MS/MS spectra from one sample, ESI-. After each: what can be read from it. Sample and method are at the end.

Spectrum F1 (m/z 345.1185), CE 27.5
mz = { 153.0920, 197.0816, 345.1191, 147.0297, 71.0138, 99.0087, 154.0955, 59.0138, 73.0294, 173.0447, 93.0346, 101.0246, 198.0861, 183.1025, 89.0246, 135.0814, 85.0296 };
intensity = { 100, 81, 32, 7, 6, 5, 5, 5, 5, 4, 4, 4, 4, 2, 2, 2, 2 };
ann = ["C9H13O2-", "C10H13O4-", "C15H21O9- (precursor)", "C5H7O5-", "C3H3O2-", "C4H3O3-", "", "C2H3O2-", "C3H5O2-", "", "C6H5O-", "", "", "", "", "", ""]
Result: C15H21O9-; most likely C15H22O9 as [M-H]-. No structure assigned.
Chance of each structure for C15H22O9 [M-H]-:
- 0.11 CC1CCC2C(C(=O)O)=COC(OC3OC(O)C(O)C(O)C3O)C12 (in silico)
- 0.89 other

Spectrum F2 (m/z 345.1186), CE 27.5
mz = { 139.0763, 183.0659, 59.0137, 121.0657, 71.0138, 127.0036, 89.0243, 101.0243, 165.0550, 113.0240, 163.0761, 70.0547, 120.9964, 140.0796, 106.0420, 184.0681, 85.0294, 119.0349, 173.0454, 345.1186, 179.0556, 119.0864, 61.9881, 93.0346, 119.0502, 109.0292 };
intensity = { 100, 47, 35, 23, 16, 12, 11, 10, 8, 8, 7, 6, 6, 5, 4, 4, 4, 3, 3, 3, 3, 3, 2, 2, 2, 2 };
ann = ["C8H11O2-", "C9H11O4-", "C2H3O2-", "C8H9O-", "C3H3O2-", "C5H3O4-", "C3H5O3-", "C4H5O3-", "", "C5H5O3-", "C10H11O2-", "", "", "", "", "", "", "", "", "C15H21O9- (precursor)", "", "", "", "", "", ""]
Result: C15H21O9-; most likely C15H22O9 as [M-H]-. No structure assigned.

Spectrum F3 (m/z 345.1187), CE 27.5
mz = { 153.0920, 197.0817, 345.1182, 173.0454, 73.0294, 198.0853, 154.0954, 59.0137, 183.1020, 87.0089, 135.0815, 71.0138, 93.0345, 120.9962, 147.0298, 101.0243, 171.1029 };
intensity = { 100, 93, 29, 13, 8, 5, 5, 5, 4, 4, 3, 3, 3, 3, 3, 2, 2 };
ann = ["C9H13O2-", "C10H13O4-", "C15H21O9- (precursor)", "C7H9O5-", "C3H5O2-", "", "", "C2H3O2-", "", "", "", "", "", "", "", "", ""]
Result: C15H21O9-; most likely C15H22O9 as [M-H]-. No structure assigned.
Chance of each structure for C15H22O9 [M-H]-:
- 0.11 CC1CCC2C(C(=O)O)=COC(OC3OC(O)C(O)C(O)C3O)C12 (in silico)
- 0.89 other

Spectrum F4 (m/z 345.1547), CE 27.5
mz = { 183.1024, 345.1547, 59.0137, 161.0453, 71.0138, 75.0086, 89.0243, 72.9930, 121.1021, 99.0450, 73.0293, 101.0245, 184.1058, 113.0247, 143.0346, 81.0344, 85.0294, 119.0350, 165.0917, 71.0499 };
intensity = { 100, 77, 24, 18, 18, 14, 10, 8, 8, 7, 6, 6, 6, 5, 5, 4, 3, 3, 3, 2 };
ann = ["C10H15O3-", "C16H25O8- (precursor)", "C2H3O2-", "C6H9O5-", "C3H3O2-", "C2H3O3-", "C3H5O3-", "C2HO3-", "C9H13-", "C5H7O2-", "C3H5O2-", "C4H5O3-", "", "C5H5O3-", "C6H7O4-", "", "", "", "", ""]
Result: C16H25O8-; most likely C16H26O8 as [M-H]-. No structure assigned.

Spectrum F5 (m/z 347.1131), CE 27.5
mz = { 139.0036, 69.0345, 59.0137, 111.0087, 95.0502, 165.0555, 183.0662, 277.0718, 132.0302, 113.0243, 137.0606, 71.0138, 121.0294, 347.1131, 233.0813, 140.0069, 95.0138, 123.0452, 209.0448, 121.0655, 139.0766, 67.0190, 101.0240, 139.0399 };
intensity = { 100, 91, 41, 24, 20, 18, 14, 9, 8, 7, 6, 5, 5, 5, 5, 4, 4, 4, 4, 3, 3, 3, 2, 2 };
ann = ["", "C4H5O-", "C2H3O2-", "C5H3O3-", "C6H7O-", "C9H9O3-", "C9H11O4-", "C14H13O6- (C4H6O lost)", "", "C5H5O3-", "C8H9O2-", "C3H3O2-", "C7H5O2-", "C18H19O7- (precursor)", "", "", "C5H3O2-", "", "", "", "", "", "", ""]
Result: C18H19O7-; most likely C18H20O7 as [M-H]-. No structure assigned.

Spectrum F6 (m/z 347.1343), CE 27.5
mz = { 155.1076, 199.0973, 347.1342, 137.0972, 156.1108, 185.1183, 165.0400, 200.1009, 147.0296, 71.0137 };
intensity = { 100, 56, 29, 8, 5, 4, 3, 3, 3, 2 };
ann = ["C9H15O2-", "C10H15O4-", "C15H23O9- (precursor)", "C9H13O-", "", "", "", "", "", ""]
Result: C15H23O9-; most likely C15H24O9 as [M-H]-. No structure assigned.

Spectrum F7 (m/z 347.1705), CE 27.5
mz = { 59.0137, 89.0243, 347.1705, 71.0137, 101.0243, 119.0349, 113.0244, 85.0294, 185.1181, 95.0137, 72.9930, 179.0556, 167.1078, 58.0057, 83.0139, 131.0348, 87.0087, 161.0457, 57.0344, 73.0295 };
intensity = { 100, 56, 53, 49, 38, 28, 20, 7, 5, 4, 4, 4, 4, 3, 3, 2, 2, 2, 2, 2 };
ann = ["C2H3O2-", "C3H5O3-", "C16H27O8- (precursor)", "C3H3O2-", "C4H5O3-", "C4H7O4-", "C5H5O3-", "C4H5O2-", "C10H17O3-", "", "", "", "", "", "", "", "", "", "", ""]
Result: C16H27O8-; most likely C16H28O8 as [M-H]-. No structure assigned.

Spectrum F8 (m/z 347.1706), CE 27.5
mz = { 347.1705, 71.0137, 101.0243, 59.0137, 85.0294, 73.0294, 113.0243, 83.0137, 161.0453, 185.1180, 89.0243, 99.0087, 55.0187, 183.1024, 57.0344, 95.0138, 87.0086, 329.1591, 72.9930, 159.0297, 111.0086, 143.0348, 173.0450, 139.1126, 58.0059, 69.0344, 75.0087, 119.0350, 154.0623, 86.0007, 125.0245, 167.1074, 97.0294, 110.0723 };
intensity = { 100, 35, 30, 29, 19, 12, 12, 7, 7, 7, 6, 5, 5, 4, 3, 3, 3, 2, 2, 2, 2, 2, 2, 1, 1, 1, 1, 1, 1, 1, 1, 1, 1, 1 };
ann = ["C16H27O8- (precursor)", "C3H3O2-", "C4H5O3-", "C2H3O2-", "C4H5O2-", "C3H5O2-", "C5H5O3-", "C4H3O2-", "C6H9O5-", "C10H17O3-", "C3H5O3-", "C4H3O3-", "C3H3O-", "C10H15O3-", "C3H5O-", "C5H3O2-", "C3H3O3-", "", "C2HO3-", "C6H7O5-", "C5H3O3-", "C6H7O4-", "C7H9O5-", "C9H15O-", "", "", "", "", "", "", "", "", "", ""]
Result: C16H27O8-; most likely C16H28O8 as [M-H]-. No structure assigned.

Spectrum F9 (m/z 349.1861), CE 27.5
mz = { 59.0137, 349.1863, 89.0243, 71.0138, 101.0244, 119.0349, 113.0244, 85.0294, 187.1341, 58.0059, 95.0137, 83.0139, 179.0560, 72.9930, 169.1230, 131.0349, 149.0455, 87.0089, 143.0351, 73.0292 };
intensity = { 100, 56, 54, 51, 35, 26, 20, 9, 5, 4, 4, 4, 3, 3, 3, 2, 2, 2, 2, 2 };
ann = ["C2H3O2-", "C16H29O8- (precursor)", "C3H5O3-", "C3H3O2-", "C4H5O3-", "C4H7O4-", "C5H5O3-", "C4H5O2-", "C10H19O3-", "", "", "", "", "", "", "", "", "", "", ""]
Result: C16H29O8-; most likely C16H30O8 as [M-H]-. No structure assigned. Class: Fatty Acyls.

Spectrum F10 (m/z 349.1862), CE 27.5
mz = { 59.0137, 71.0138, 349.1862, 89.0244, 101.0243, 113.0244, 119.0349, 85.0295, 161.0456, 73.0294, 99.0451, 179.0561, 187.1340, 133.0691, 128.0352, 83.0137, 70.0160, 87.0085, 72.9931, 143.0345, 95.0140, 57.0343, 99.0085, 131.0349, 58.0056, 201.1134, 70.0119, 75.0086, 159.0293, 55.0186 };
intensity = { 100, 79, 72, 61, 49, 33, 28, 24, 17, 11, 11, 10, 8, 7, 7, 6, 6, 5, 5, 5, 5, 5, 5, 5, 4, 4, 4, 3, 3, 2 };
ann = ["C2H3O2-", "C3H3O2-", "C16H29O8- (precursor)", "C3H5O3-", "C4H5O3-", "C5H5O3-", "C4H7O4-", "C4H5O2-", "C6H9O5-", "C3H5O2-", "", "C6H11O6-", "C10H19O3-", "", "", "C4H3O2-", "", "C3H3O3-", "C2HO3-", "C6H7O4-", "C5H3O2-", "C3H5O-", "C4H3O3-", "C5H7O4-", "", "", "", "C2H3O3-", "C6H7O5-", "C3H3O-"]
Result: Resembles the [M-H]- spectrum of 2-(6-hydroxy-2,6-dimethylocta-2,7-dienoxy)-6-(hydroxymethyl)oxane-3,4,5-triol (C=CC(C)(O)CCC=C(C)COC1OC(CO)C(O)C(O)C1O, m/z 331.1762); the precursor differs by +H2O. Ion formula C16H29O8-. Probably water added: a hydrated form, or a less dehydrated ion of the same compound; the site is not known.

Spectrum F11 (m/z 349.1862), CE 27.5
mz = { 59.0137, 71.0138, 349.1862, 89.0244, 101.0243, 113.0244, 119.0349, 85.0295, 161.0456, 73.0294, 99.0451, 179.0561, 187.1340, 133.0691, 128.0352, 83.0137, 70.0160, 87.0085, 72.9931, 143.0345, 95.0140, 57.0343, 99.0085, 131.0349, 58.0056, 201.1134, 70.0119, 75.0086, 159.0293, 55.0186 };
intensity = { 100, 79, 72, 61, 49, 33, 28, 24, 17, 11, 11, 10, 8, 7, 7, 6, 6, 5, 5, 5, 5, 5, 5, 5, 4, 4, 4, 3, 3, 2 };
ann = ["C2H3O2-", "C3H3O2-", "C16H29O8- (precursor)", "C3H5O3-", "C4H5O3-", "C5H5O3-", "C4H7O4-", "C4H5O2-", "C6H9O5-", "C3H5O2-", "", "C6H11O6-", "C10H19O3-", "", "", "C4H3O2-", "", "C3H3O3-", "C2HO3-", "C6H7O4-", "C5H3O2-", "C3H5O-", "C4H3O3-", "C5H7O4-", "", "", "", "C2H3O3-", "C6H7O5-", "C3H3O-"]
Result: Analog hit: 2-(6-hydroxy-2,6-dimethylocta-2,7-dienoxy)-6-(hydroxymethyl)oxane-3,4,5-triol | C=CC(C)(O)CCC=C(C)COC1OC(CO)C(O)C(O)C1O | [M-H]- | delta +18.0106 | +H2O. That gives C16H29O8-. Suggests water added: a hydrated form, or a less dehydrated ion of the same compound.

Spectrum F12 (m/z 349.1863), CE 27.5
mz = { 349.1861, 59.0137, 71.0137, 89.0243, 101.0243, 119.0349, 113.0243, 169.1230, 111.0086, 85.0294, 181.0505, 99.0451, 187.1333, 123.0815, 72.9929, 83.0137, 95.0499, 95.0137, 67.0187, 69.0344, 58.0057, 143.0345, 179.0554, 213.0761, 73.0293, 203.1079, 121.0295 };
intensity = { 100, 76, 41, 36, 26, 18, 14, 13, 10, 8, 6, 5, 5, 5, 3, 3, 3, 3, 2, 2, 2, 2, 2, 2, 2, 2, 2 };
ann = ["C16H29O8- (precursor)", "C2H3O2-", "C3H3O2-", "C3H5O3-", "C4H5O3-", "C4H7O4-", "C5H5O3-", "C10H17O2-", "", "C4H5O2-", "", "", "", "", "C2HO3-", "C4H3O2-", "", "C5H3O2-", "", "C4H5O-", "", "C6H7O4-", "", "", "C3H5O2-", "", ""]
Result: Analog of 2-(6-hydroxy-2,6-dimethylocta-2,7-dienoxy)-6-(hydroxymethyl)oxane-3,4,5-triol (C=CC(C)(O)CCC=C(C)COC1OC(CO)C(O)C(O)C1O); mass difference +18.0106, +H2O. That gives C16H29O8-. Likely change: water added: a hydrated form, or a less dehydrated ion of the same compound. The scaffold is a hypothesis.

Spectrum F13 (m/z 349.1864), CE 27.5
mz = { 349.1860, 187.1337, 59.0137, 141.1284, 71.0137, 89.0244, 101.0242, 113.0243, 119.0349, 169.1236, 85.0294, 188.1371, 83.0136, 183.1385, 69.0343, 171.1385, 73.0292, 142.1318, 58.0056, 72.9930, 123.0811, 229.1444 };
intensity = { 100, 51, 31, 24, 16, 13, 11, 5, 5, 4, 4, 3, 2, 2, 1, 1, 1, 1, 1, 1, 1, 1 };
ann = ["C16H29O8- (precursor)", "C10H19O3-", "C2H3O2-", "C9H17O-", "C3H3O2-", "C3H5O3-", "C4H5O3-", "C5H5O3-", "C4H7O4-", "C10H17O2-", "C4H5O2-", "", "", "", "", "", "", "", "", "", "", ""]
Result: C16H29O8-; most likely C16H30O8 as [M-H]-. No structure assigned. Class: Fatty Acyls.
Chance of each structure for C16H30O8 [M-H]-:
- 0.16 CCCCCCCCC(OC1OC(CO)C(O)C(O)C1O)C(=O)O (in silico)
- 0.84 other

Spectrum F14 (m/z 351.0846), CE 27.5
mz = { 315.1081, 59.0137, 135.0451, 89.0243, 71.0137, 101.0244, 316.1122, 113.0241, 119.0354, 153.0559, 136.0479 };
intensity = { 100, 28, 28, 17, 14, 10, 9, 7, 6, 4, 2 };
ann = ["", "C2H3O2-", "C8H7O2-", "C3H5O3-", "C3H3O2-", "C4H5O3-", "", "C5H5O3-", "C4H7O4-", "", ""]
Result: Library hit: Hydroxytyrosol 1-O-glucoside; C14H20O8; [M+Cl]-; c1(O)ccc(CCOC2OC(CO)C(O)C(O)C2O)cc1O. No standard was run, so an isomer is possible. (Organooxygen compounds).

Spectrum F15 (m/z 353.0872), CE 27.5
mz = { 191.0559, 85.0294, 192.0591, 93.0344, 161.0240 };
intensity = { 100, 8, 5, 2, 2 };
ann = ["C7H11O6-", "C4H5O2-", "", "C6H5O-", "C9H5O3-"]
Result: C16H18O9, seen as [M-H]-. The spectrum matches Chlorogenic Acid, O=C(C=Cc1ccc(O)c(O)c1)OC1CC(O)(C(=O)O)CC(O)C1O (MSI level 2). Ambiguous: 1-Caffeoylquinic acid (O=C(C=Cc1ccc(O)c(O)c1)OC1(C(=O)O)CC(O)C(O)C(O)C1) fits too.

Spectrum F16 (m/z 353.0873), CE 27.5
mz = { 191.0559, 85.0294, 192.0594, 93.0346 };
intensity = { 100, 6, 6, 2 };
ann = ["C7H11O6-", "C4H5O2-", "", "C6H5O-"]
Result: Chlorogenic Acid, C16H18O9, [M-H]-, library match (level 2). SMILES O=C(C=Cc1ccc(O)c(O)c1)OC1CC(O)(C(=O)O)CC(O)C1O Ambiguous: 1-Caffeoylquinic acid (O=C(C=Cc1ccc(O)c(O)c1)OC1(C(=O)O)CC(O)C(O)C(O)C1) fits too.

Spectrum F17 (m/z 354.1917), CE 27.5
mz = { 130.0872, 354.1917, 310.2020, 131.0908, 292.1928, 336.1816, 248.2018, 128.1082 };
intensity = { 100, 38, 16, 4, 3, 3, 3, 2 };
ann = ["C6H12NO2-", "C18H28NO6- (precursor)", "", "", "", "", "", ""]
Result: Ion formula C18H28NO6-; adduct and structure open. Class: Carboxylic acids and derivatives.

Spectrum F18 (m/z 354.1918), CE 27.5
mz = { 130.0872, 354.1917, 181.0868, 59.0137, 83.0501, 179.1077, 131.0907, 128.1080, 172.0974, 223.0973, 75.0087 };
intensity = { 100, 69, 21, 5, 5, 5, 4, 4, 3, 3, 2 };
ann = ["C6H12NO2-", "C18H28NO6- (precursor)", "C10H13O3-", "C2H3O2-", "C5H7O-", "C11H15O2-", "", "", "", "", ""]
Result: Ion formula C18H28NO6-; adduct and structure open. Class: Carboxylic acids and derivatives.

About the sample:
Organism listed for the study: Osmanthus fragrans
MS platform: Q Exactive
Study: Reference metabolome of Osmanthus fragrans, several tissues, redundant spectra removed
